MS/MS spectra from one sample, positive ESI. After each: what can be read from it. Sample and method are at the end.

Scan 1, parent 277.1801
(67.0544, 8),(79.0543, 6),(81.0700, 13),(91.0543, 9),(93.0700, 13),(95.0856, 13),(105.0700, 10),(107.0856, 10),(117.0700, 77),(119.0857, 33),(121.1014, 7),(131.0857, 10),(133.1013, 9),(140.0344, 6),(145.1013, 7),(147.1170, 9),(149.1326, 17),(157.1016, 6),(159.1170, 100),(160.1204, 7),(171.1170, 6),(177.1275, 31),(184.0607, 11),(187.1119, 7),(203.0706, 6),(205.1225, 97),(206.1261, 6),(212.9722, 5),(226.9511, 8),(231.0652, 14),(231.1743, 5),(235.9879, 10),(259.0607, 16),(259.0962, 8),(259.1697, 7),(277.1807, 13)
Composition C17H25O3+; not identified further. Confidence 0.98. It comes off at 4.1 min.
Peaks:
277.1807 C17H25O3+ (precursor)
259.1697 C17H23O2+ (H2O lost)
231.1743 C16H23O+ (CH2O2 lost)
205.1225 C13H17O2+ (C4H8O lost)
187.1119 C13H15O+ (C4H10O2 lost)
177.1275 C12H17O+ (C5H8O2 lost)
171.1170 C13H15+ (C4H10O3 lost)
159.1170 C12H15+ (C5H10O3 lost)
157.1016 C12H13+ (C5H12O3 lost)
149.1326 C11H17+ (C6H8O3 lost)
147.1170 C11H15+ (C6H10O3 lost)
145.1013 C11H13+ (C6H12O3 lost)
133.1013 C10H13+ (C7H12O3 lost)
131.0857 C10H11+ (C7H14O3 lost)
119.0857 C9H11+ (C8H14O3 lost)
117.0700 C9H9+ (C8H16O3 lost)
107.0856 C8H11+ (C9H14O3 lost)
105.0700 C8H9+ (C9H16O3 lost)
95.0856 C7H11+ (C10H14O3 lost)
93.0700 C7H9+ (C10H16O3 lost)
91.0543 C7H7+ (C10H18O3 lost)
81.0700 C6H9+ (C11H16O3 lost)
79.0543 C6H7+ (C11H18O3 lost)
67.0544 C5H7+

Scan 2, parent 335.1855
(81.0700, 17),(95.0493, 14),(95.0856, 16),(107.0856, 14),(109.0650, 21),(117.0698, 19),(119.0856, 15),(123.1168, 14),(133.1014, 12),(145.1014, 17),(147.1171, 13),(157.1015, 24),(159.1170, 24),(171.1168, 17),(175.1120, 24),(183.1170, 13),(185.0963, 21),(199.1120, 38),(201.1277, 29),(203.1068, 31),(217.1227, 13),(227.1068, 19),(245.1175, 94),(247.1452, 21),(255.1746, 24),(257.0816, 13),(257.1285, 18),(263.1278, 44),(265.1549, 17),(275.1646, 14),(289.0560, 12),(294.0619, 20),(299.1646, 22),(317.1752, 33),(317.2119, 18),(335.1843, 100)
Composition C19H27O5+; not identified further. Confidence 0.98. It comes off at 3.8 min.
Peaks:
335.1843 C19H27O5+ (precursor)
317.1752 C19H25O4+ (H2O lost)
299.1646 C19H23O3+ (2 H2O lost)
275.1646 C17H23O3+ (C2H4O2 lost)
263.1278 C15H19O4+ (C4H8O lost)
255.1746 C18H23O+ (CH4O4 lost)
245.1175 C15H17O3+ (C4H10O2 lost)
217.1227 C14H17O2+ (C5H10O3 lost)
203.1068 C13H15O2+ (C6H12O3 lost)
201.1277 C14H17O+ (C5H10O4 lost)
199.1120 C14H15O+ (C5H12O4 lost)
185.0963 C13H13O+ (C6H14O4 lost)
183.1170 C14H15+ (C5H12O5 lost)
175.1120 C12H15O+ (C7H12O4 lost)
171.1168 C13H15+ (C6H12O5 lost)
159.1170 C12H15+ (C7H12O5 lost)
157.1015 C12H13+ (C7H14O5 lost)
147.1171 C11H15+ (C8H12O5 lost)
145.1014 C11H13+ (C8H14O5 lost)
133.1014 C10H13+
123.1168 C9H15+
119.0856 C9H11+
117.0698 C9H9+
109.0650 C7H9O+
107.0856 C8H11+
95.0856 C7H11+
95.0493 C6H7O+
81.0700 C6H9+

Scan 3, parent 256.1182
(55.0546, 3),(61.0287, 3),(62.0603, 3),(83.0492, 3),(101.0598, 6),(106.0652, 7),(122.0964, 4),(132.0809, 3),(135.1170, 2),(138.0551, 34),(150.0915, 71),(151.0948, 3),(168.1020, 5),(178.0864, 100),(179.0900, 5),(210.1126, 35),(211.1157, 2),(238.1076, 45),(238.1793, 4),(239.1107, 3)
Likely formula C12H17NO5 ([M+H]+, ion C12H18NO5+). Confidence 0.96. It comes off at 4.1 min.
Peaks:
238.1076 C12H16NO4+ (H2O lost)
210.1126 C11H16NO3+ (CH2O2 lost)
178.0864 C10H12NO2+ (C2H6O3 lost)
168.1020 C9H14NO2+ (C3H4O3 lost)
150.0915 C9H12NO+ (C3H6O4 lost)
138.0551 C7H8NO2+ (C5H10O3 lost)
106.0652 C7H8N+ (C5H10O5 lost)
101.0598 C5H9O2+ (C7H9NO3 lost)

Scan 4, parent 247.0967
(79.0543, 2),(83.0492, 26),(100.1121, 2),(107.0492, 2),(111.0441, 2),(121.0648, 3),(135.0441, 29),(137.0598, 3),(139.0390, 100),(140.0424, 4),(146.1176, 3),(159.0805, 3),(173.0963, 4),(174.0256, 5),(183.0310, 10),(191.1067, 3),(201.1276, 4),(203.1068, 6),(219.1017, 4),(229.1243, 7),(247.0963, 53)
Composition C14H15O4+; not identified further. Confidence 1.00. It comes off at 4.2 min.
Peaks:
247.0963 C14H15O4+ (precursor)
219.1017 C13H15O3+ (CO lost)
203.1068 C13H15O2+ (CO2 lost)
173.0963 C12H13O+ (C2H2O3 lost)
139.0390 C7H7O3+ (C7H8O lost)
135.0441 C8H7O2+ (C6H8O2 lost)
83.0492 C5H7O+ (C9H8O3 lost)
Possible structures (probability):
COc1cc(-c2c(C)cccc2O)oc(=O)c1C as [M+H]+ (in silico), p=0.07
Infectopyrone, COc1cc(C(C)=CC(C)=CC(=O)O)oc(=O)c1C as [M+H-H2O]+, p=0.06
COc1cc(=O)oc(C=CC=CC=CC=O)c1C as [M+H]+ (in silico), p=0.03
not listed, p=0.84

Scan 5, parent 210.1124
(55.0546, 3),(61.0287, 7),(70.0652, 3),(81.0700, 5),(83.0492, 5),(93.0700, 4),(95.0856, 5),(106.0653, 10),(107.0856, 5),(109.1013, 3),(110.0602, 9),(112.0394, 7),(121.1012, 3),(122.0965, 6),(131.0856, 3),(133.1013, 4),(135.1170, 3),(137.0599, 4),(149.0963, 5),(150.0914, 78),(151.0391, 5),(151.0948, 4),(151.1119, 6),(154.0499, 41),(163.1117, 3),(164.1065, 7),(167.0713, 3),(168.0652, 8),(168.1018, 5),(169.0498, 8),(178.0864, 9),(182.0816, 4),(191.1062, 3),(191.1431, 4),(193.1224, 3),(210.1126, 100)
Composition C11H16NO3+; not identified further. Confidence 0.99. It comes off at 4.1 min.
Peaks:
210.1126 C11H16NO3+ (precursor)
182.0816 C9H12NO3+ (C2H4 lost)
178.0864 C10H12NO2+ (CH4O lost)
168.1018 C9H14NO2+ (C2H2O lost)
168.0652 C8H10NO3+ (C3H6 lost)
164.1065 C10H14NO+ (CH2O2 lost)
154.0499 C7H8NO3+ (C4H8 lost)
151.1119 C10H15O+ (CHNO2 lost)
151.0391 C8H7O3+ (C3H9N lost)
150.0914 C9H12NO+ (C2H4O2 lost)
149.0963 C10H13O+ (CH3NO2 lost)
137.0599 C8H9O2+ (C3H7NO lost)
133.1013 C10H13+ (CH3NO3 lost)
131.0856 C10H11+ (CH5NO3 lost)
122.0965 C8H12N+ (C3H4O3 lost)
112.0394 C5H6NO2+ (C6H10O lost)
110.0602 C6H8NO+ (C5H8O2 lost)
109.1013 C8H13+ (C3H3NO3 lost)
107.0856 C8H11+ (C3H5NO3 lost)
106.0653 C7H8N+ (C4H8O3 lost)
95.0856 C7H11+ (C4H5NO3 lost)
93.0700 C7H9+ (C4H7NO3 lost)
83.0492 C5H7O+ (C6H9NO2 lost)
81.0700 C6H9+ (C5H7NO3 lost)
61.0287 C2H5O2+ (C9H11NO lost)

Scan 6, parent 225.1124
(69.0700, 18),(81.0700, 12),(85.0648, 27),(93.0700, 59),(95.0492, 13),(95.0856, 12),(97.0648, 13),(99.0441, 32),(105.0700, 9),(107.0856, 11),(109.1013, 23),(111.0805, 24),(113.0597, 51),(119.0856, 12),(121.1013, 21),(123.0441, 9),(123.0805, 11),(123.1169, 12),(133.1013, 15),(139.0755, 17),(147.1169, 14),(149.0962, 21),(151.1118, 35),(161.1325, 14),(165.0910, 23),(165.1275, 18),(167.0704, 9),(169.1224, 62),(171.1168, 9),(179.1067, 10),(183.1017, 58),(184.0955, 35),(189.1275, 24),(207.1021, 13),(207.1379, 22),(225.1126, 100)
Best ion formula, uncertain: C12H17O4+. Confidence 0.80. It comes off at 3.8 min.
Peaks:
225.1126 C12H17O4+ (precursor)
207.1021 C12H15O3+ (H2O lost)
183.1017 C10H15O3+ (C2H2O lost)
179.1067 C11H15O2+ (CH2O2 lost)
169.1224 C10H17O2+ (C2O2 lost)
167.0704 C9H11O3+ (C3H6O lost)
165.0910 C10H13O2+ (C2H4O2 lost)
151.1118 C10H15O+ (C2H2O3 lost)
149.0962 C10H13O+ (C2H4O3 lost)
147.1169 C11H15+ (CH2O4 lost)
139.0755 C8H11O2+ (C4H6O2 lost)
133.1013 C10H13+ (C2H4O4 lost)
123.1169 C9H15+ (C3H2O4 lost)
123.0805 C8H11O+ (C4H6O3 lost)
123.0441 C7H7O2+ (C5H10O2 lost)
119.0856 C9H11+ (C3H6O4 lost)
113.0597 C6H9O2+ (C6H8O2 lost)
111.0805 C7H11O+ (C5H6O3 lost)
109.1013 C8H13+ (C4H4O4 lost)
107.0856 C8H11+ (C4H6O4 lost)
105.0700 C8H9+ (C4H8O4 lost)
99.0441 C5H7O2+ (C7H10O2 lost)
97.0648 C6H9O+ (C6H8O3 lost)
95.0856 C7H11+ (C5H6O4 lost)
95.0492 C6H7O+ (C6H10O3 lost)
93.0700 C7H9+ (C5H8O4 lost)
85.0648 C5H9O+ (C7H8O3 lost)
81.0700 C6H9+ (C6H8O4 lost)
69.0700 C5H9+ (C7H8O4 lost)

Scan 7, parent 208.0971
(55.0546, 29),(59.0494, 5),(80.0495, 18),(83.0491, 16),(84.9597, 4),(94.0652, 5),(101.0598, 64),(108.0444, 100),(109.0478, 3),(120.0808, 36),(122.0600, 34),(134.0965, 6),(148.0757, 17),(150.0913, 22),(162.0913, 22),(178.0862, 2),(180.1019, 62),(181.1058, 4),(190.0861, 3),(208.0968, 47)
Composition C11H14NO3+; not identified further. Confidence 0.99. It comes off at 3.9 min.
Peaks:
208.0968 C11H14NO3+ (precursor)
180.1019 C10H14NO2+ (CO lost)
162.0913 C10H12NO+ (CH2O2 lost)
150.0913 C9H12NO+ (C2H2O2 lost)
148.0757 C9H10NO+ (C2H4O2 lost)
134.0965 C9H12N+ (C2H2O3 lost)
122.0600 C7H8NO+ (C4H6O2 lost)
120.0808 C8H10N+ (C3H4O3 lost)
108.0444 C6H6NO+ (C5H8O2 lost)
101.0598 C5H9O2+ (C6H5NO lost)
94.0652 C6H8N+ (C5H6O3 lost)
83.0491 C5H7O+ (C6H7NO2 lost)
80.0495 C5H6N+ (C6H8O3 lost)
59.0494 C3H7O+ (C8H7NO2 lost)
55.0546 C4H7+ (C7H7NO3 lost)

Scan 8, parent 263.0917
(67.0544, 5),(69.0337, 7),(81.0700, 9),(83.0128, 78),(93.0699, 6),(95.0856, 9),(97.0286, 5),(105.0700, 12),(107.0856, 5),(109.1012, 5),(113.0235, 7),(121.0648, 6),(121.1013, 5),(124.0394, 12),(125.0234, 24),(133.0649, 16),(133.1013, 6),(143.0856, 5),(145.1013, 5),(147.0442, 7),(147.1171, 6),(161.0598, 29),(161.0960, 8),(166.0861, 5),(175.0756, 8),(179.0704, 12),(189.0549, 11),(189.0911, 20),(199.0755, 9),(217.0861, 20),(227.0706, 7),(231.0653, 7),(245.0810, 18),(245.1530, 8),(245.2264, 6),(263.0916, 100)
Composition C14H15O5+; not identified further. Confidence 0.99. It comes off at 3.9 min.
Peaks:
263.0916 C14H15O5+ (precursor)
245.0810 C14H13O4+ (H2O lost)
231.0653 C13H11O4+ (CH4O lost)
227.0706 C14H11O3+ (2 H2O lost)
217.0861 C13H13O3+ (CH2O2 lost)
199.0755 C13H11O2+ (CH2O2 + H2O lost)
189.0911 C12H13O2+ (C2H2O3 lost)
189.0549 C11H9O3+ (C3H6O2 lost)
179.0704 C10H11O3+ (C4H4O2 lost)
175.0756 C11H11O2+ (C3H4O3 lost)
161.0960 C11H13O+ (C3H2O4 lost)
161.0598 C10H9O2+ (C4H6O3 lost)
147.1171 C11H15+ (C3O5 lost)
147.0442 C9H7O2+ (C5H8O3 lost)
145.1013 C11H13+ (C3H2O5 lost)
143.0856 C11H11+ (C3H4O5 lost)
133.1013 C10H13+ (C4H2O5 lost)
133.0649 C9H9O+ (C5H6O4 lost)
125.0234 C6H5O3+ (C8H10O2 lost)
121.0648 C8H9O+ (C6H6O4 lost)
113.0235 C5H5O3+ (C9H10O2 lost)
107.0856 C8H11+ (C6H4O5 lost)
105.0700 C8H9+ (C6H6O5 lost)
97.0286 C5H5O2+ (C9H10O3 lost)
95.0856 C7H11+ (C7H4O5 lost)
93.0699 C7H9+ (C7H6O5 lost)
83.0128 C4H3O2+ (C10H12O3 lost)
81.0700 C6H9+ (C8H6O5 lost)
69.0337 C4H5O+ (C10H10O4 lost)
67.0544 C5H7+ (C9H8O5 lost)

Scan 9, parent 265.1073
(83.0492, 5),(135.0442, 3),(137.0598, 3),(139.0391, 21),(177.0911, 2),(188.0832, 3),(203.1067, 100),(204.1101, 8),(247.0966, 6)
Composition C14H17O5+; not identified further. Confidence 1.00. It comes off at 4.1 min.
Peaks:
247.0966 C14H15O4+ (H2O lost)
203.1067 C13H15O2+ (CH2O3 lost)
139.0391 C7H7O3+ (C7H10O2 lost)
83.0492 C5H7O+ (C9H10O4 lost)

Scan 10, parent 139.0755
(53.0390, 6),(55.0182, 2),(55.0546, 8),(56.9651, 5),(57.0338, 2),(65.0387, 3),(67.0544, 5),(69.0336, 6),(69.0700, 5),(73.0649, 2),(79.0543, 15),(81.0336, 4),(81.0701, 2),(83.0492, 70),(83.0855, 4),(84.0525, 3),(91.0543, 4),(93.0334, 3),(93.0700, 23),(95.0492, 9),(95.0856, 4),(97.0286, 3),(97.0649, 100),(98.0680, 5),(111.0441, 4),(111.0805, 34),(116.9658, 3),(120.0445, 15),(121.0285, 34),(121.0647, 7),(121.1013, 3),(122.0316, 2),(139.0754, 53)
Composition C8H11O2+; not identified further. Confidence 0.99. It comes off at 4.2 min.
Peaks:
139.0754 C8H11O2+ (precursor)
121.0647 C8H9O+ (H2O lost)
111.0805 C7H11O+ (CO lost)
111.0441 C6H7O2+ (C2H4 lost)
97.0649 C6H9O+ (C2H2O lost)
95.0492 C6H7O+ (C2H4O lost)
93.0700 C7H9+ (CH2O2 lost)
83.0855 C6H11+ (C2O2 lost)
83.0492 C5H7O+ (C3H4O lost)
79.0543 C6H7+ (C2H4O2 lost)
69.0700 C5H9+ (C3H2O2 lost)
69.0336 C4H5O+ (C4H6O lost)
67.0544 C5H7+ (C3H4O2 lost)
55.0546 C4H7+ (C4H4O2 lost)
53.0390 C4H5+ (C4H6O2 lost)

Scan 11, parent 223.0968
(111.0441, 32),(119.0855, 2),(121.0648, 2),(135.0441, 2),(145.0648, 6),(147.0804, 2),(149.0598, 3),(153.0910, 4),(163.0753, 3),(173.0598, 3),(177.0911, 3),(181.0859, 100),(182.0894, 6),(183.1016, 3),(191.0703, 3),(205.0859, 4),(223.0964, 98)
Composition C12H15O4+; not identified further. Confidence 1.00. It comes off at 4.0 min.
Peaks:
223.0964 C12H15O4+ (precursor)
181.0859 C10H13O3+ (C2H2O lost)
153.0910 C9H13O2+ (C3H2O2 lost)
145.0648 C10H9O+ (C2H6O3 lost)
111.0441 C6H7O2+ (C6H8O2 lost)

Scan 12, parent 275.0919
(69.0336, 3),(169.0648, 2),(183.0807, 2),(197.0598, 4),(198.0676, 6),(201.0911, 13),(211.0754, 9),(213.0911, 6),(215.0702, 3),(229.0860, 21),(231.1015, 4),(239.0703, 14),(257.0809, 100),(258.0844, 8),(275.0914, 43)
Likely formula C15H14O5 ([M+H]+, ion C15H15O5+). Likely class: Benzopyrans. Confidence 0.97. It comes off at 3.9 min.
Peaks:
275.0914 C15H15O5+ (precursor)
257.0809 C15H13O4+ (H2O lost)
239.0703 C15H11O3+ (2 H2O lost)
229.0860 C14H13O3+ (CH2O2 lost)
213.0911 C14H13O2+ (CH2O3 lost)
211.0754 C14H11O2+ (CH2O2 + H2O lost)
201.0911 C13H13O2+ (C2H2O3 lost)
197.0598 C13H9O2+ (C2H6O3 lost)
Possible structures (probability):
Altenuene, COc1cc(O)c2c(c1)C1=CC(O)C(O)CC1(C)OC2=O as [M+H-H2O]+, p=0.06
(R)Semivioxanthin, COc1cc(O)c2c(O)c3c(cc2c1)CC(C)OC3=O as [M+H]+, p=0.05
COc1cc(O)c2c(c1)C1=CC(=O)CCC1(C)OC2=O as [M+H]+ (in silico), p=0.03
not listed, p=0.86

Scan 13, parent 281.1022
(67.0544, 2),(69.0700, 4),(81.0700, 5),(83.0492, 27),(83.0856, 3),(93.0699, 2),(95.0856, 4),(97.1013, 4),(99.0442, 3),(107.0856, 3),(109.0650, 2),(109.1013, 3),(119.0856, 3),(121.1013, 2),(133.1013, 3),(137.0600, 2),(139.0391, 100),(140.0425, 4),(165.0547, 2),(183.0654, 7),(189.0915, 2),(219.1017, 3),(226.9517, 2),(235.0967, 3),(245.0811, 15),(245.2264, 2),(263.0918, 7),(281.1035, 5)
Likely formula C14H16O6 ([M+H]+, ion C14H17O6+). Confidence 0.97. It comes off at 4.1 min.
Peaks:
281.1035 C14H17O6+ (precursor)
263.0918 C14H15O5+ (H2O lost)
245.0811 C14H13O4+ (2 H2O lost)
183.0654 C9H11O4+ (C5H6O2 lost)
139.0391 C7H7O3+ (C7H10O3 lost)
95.0856 C7H11+ (C7H6O6 lost)
83.0492 C5H7O+ (C9H10O5 lost)
81.0700 C6H9+
69.0700 C5H9+

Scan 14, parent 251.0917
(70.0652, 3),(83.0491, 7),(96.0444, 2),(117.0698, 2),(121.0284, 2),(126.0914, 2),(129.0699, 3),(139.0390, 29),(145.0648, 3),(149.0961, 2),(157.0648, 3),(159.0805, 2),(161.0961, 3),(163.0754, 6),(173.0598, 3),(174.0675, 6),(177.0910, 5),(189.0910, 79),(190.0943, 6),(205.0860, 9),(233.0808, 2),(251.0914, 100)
Likely formula C13H14O5 ([M+H]+, ion C13H15O5+). Confidence 0.96. It comes off at 4.1 min.
Peaks:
251.0914 C13H15O5+ (precursor)
205.0860 C12H13O3+ (CH2O2 lost)
189.0910 C12H13O2+ (CH2O3 lost)
177.0910 C11H13O2+ (C2H2O3 lost)
173.0598 C11H9O2+ (C2H6O3 lost)
163.0754 C10H11O2+ (C3H4O3 lost)
145.0648 C10H9O+ (C3H6O4 lost)
139.0390 C7H7O3+ (C6H8O2 lost)
129.0699 C10H9+ (C3H6O5 lost)
83.0491 C5H7O+ (C8H8O4 lost)

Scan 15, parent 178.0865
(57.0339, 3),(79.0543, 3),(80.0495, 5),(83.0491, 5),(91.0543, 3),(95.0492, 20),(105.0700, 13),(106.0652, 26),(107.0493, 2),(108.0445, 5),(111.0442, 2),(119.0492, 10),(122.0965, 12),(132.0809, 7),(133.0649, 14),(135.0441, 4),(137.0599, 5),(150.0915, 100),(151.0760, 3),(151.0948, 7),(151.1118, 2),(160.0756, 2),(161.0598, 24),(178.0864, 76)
Composition C10H12NO2+; not identified further. Confidence 1.00. It comes off at 4.1 min.
Peaks:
178.0864 C10H12NO2+ (precursor)
161.0598 C10H9O2+ (NH3 lost)
150.0915 C9H12NO+ (CO lost)
137.0599 C8H9O2+ (C2H3N lost)
133.0649 C9H9O+ (CH3NO lost)
132.0809 C9H10N+ (CH2O2 lost)
122.0965 C8H12N+ (C2O2 lost)
119.0492 C8H7O+ (C2H5NO lost)
108.0445 C6H6NO+ (C4H6O lost)
106.0652 C7H8N+ (C3H4O2 lost)
105.0700 C8H9+ (C2H3NO2 lost)
95.0492 C6H7O+ (C4H5NO lost)
83.0491 C5H7O+ (C5H5NO lost)
80.0495 C5H6N+ (C5H6O2 lost)

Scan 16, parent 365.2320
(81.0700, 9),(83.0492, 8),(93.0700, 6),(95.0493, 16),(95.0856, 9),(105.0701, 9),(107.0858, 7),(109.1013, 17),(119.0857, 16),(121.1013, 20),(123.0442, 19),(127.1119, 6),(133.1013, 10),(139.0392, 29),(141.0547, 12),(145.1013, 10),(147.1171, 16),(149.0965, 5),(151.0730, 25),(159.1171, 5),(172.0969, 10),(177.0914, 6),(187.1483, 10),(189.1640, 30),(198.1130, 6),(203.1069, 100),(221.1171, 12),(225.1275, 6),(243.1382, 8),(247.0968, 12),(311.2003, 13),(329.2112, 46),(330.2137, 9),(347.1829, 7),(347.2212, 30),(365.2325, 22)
Composition C21H33O5+; not identified further. Confidence 1.00. It comes off at 3.9 min.
Peaks:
365.2325 C21H33O5+ (precursor)
347.2212 C21H31O4+ (H2O lost)
329.2112 C21H29O3+ (2 H2O lost)
311.2003 C21H27O2+ (3 H2O lost)
221.1171 C13H17O3+ (C8H16O2 lost)
203.1069 C13H15O2+ (C8H18O3 lost)
189.1640 C14H21+ (C7H12O5 lost)
187.1483 C14H19+ (C7H14O5 lost)
177.0914 C11H13O2+ (C10H20O3 lost)
159.1171 C12H15+
149.0965 C10H13O+
147.1171 C11H15+
145.1013 C11H13+
141.0547 C7H9O3+
139.0392 C7H7O3+
133.1013 C10H13+
127.1119 C8H15O+
123.0442 C7H7O2+
119.0857 C9H11+
109.1013 C8H13+
107.0858 C8H11+
105.0701 C8H9+
95.0856 C7H11+
95.0493 C6H7O+
93.0700 C7H9+
83.0492 C5H7O+
81.0700 C6H9+

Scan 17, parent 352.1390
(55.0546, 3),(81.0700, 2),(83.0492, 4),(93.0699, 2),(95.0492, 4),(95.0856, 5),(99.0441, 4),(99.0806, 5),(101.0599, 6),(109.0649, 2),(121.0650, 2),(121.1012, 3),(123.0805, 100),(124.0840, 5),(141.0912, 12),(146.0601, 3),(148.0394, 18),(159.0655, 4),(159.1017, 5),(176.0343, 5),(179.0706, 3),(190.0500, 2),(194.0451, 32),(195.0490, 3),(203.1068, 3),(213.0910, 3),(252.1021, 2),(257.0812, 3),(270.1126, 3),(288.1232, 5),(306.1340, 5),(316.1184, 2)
Composition C17H22NO7+; not identified further. Confidence 0.99. It comes off at 3.9 min.
Peaks:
306.1340 C16H20NO5+ (CH2O2 lost)
288.1232 C16H18NO4+ (CH2O2 + H2O lost)
194.0451 C9H8NO4+ (C8H14O3 lost)
176.0343 C9H6NO3+ (C8H16O4 lost)
159.1017 C8H15O3+ (C9H7NO4 lost)
159.0655 C7H11O4+ (C10H11NO3 lost)
148.0394 C8H6NO2+
141.0912 C8H13O2+
123.0805 C8H11O+
101.0599 C5H9O2+
99.0806 C6H11O+
95.0856 C7H11+
83.0492 C5H7O+

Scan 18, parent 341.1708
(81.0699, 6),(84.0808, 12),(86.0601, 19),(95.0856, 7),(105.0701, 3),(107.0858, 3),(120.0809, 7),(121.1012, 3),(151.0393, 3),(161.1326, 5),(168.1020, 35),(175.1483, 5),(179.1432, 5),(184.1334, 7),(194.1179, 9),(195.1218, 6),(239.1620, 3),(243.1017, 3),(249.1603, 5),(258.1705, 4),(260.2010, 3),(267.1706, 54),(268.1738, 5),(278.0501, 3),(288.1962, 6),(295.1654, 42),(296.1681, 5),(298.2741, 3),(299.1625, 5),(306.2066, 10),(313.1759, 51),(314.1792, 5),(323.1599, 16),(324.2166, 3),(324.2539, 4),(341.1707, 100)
Composition C16H25N2O6+; not identified further. Confidence 0.99. It comes off at 4.2 min.
Peaks:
341.1707 C16H25N2O6+ (precursor)
323.1599 C16H23N2O5+ (H2O lost)
313.1759 C15H25N2O5+ (CO lost)
295.1654 C15H23N2O4+ (CH2O2 lost)
267.1706 C14H23N2O3+ (C2H2O3 lost)
258.1705 C13H24NO4+ (C3HNO2 lost)
249.1603 C14H21N2O2+ (C2H4O4 lost)
243.1017 C15H15O3+ (CH10N2O3 lost)
194.1179 C11H16NO2+ (C5H9NO4 lost)
184.1334 C10H18NO2+ (C6H7NO4 lost)
179.1432 C12H19O+ (C4H6N2O5 lost)
175.1483 C13H19+ (C3H6N2O6 lost)
168.1020 C9H14NO2+ (C7H11NO4 lost)
161.1326 C12H17+ (C4H8N2O6 lost)
151.0393 C8H7O3+ (C8H18N2O3 lost)
120.0809 C8H10N+
107.0858 C8H11+
105.0701 C8H9+
95.0856 C7H11+
86.0601 C4H8NO+
84.0808 C5H10N+
81.0699 C6H9+

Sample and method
Species: Alternaria
Mass spectrometer: Q Exactive
Preparation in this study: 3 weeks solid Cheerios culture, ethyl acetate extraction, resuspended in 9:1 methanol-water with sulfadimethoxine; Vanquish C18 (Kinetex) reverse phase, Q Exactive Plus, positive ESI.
Material: fungal culture extract
Time: 3 weeks
Extract: ethyl acetate
Method: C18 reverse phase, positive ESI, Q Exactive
Title: Chemical and Genetic Fungal Diversity
Keywords: LCMS, ALTERNARIA
Repository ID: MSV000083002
